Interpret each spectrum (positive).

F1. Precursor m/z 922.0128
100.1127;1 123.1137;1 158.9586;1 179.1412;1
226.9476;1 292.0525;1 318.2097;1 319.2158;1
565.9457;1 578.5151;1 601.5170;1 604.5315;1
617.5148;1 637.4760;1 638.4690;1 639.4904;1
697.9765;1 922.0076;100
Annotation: Not annotated.

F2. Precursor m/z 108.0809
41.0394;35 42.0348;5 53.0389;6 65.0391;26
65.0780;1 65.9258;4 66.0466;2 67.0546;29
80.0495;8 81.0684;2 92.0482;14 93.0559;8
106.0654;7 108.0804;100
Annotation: [M+H]+, C7H9N, Cc1cccc(C)n1, 2,6-Dimethylpyridine [level 2]. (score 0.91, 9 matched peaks).
Peaks:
  41.0394 C3H5+
  42.0348 C2H4N+
  65.0391 C5H5+
  67.0546 C5H7+
  80.0495 C5H6N+
  92.0482 C6H6N+
  93.0559 C6H7N+•
  108.0804 C7H10N+ (precursor)

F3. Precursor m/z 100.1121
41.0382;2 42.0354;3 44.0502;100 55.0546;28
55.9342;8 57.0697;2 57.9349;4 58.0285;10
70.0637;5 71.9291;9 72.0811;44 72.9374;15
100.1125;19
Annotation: C6H14N+; most likely C6H13N as [M+H]+. No structure assigned. Confidence 0.97.
Peaks:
  44.0502 C2H6N+
  55.0546 C4H7+
  70.0637 C4H8N+
  72.0811 C4H10N+
  100.1125 C6H14N+ (precursor)
Candidates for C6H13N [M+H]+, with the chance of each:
  CC1CCCCN1: 0.13
  Cyclohexylamine, NC1CCCCC1: 0.06
  2,5-dimethylpyrrolidine, CC1CCC(C)N1: 0.03
  other: 0.78

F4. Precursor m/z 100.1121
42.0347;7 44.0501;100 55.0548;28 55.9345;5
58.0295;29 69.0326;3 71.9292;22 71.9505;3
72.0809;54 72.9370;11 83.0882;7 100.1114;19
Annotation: C6H14N+; most likely C6H13N as [M+H]+. No structure assigned. Confidence 0.97.
Peaks:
  42.0347 C2H4N+
  44.0501 C2H6N+
  55.0548 C4H7+
  72.0809 C4H10N+
  100.1114 C6H14N+ (precursor)
Candidates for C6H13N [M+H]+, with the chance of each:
  CC1CCCCN1: 0.13
  Cyclohexylamine, NC1CCCCC1: 0.06
  2,5-dimethylpyrrolidine, CC1CCC(C)N1: 0.03
  other: 0.78

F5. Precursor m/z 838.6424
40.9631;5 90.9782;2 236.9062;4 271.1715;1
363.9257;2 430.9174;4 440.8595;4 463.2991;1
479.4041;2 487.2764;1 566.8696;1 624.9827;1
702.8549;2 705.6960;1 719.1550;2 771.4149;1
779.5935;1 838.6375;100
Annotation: No annotation.

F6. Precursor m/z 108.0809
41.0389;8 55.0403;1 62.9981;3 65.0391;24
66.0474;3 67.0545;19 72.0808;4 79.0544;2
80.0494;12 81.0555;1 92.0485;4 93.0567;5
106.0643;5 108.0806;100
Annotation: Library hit: 2,6-Dimethylpyridine; C7H9N; [M+H]+; Cc1cccc(C)n1. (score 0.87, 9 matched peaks).
Peaks:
  41.0389 C3H5+
  65.0391 C5H5+
  67.0545 C5H7+
  79.0544 C6H7+
  80.0494 C5H6N+
  92.0485 C6H6N+
  93.0567 C6H7N+•
  108.0806 C7H10N+ (precursor)

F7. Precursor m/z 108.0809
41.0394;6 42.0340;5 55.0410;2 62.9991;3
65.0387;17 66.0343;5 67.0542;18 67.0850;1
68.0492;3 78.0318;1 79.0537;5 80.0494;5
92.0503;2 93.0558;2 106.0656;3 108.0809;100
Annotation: [M+H]+ of C7H9N. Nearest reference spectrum 2,6-Dimethylpyridine, Cc1cccc(C)n1; the fit is partial, so an isomer is as likely. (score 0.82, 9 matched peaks).
Peaks:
  41.0394 C3H5+
  42.0340 C2H4N+
  65.0387 C5H5+
  67.0542 C5H7+
  79.0537 C6H7+
  80.0494 C5H6N+
  92.0503 C6H6N+
  108.0809 C7H10N+ (precursor)

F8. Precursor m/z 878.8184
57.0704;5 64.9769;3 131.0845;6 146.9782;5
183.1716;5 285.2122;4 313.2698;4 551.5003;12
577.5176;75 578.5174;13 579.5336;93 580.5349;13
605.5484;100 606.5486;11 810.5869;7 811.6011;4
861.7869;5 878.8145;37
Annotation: [M+NH4]+ of TG 52:1, C55H104O6 (rule-based lipid annotation).
Peaks:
  57.0704 C4H9+
  131.0845 C10H11+
  551.5003 C35H67O4+
  577.5176 C37H69O4+
  578.5174 C36H68NO4+
  579.5336 C37H71O4+
  605.5484 C39H73O4+
  606.5486 C38H72NO4+
  861.7869 C55H105O6+
  878.8145 C55H108NO6+ (precursor)

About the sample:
Organism: Homo sapiens
MS platform: 6545 Q-TOF LC/MS
Study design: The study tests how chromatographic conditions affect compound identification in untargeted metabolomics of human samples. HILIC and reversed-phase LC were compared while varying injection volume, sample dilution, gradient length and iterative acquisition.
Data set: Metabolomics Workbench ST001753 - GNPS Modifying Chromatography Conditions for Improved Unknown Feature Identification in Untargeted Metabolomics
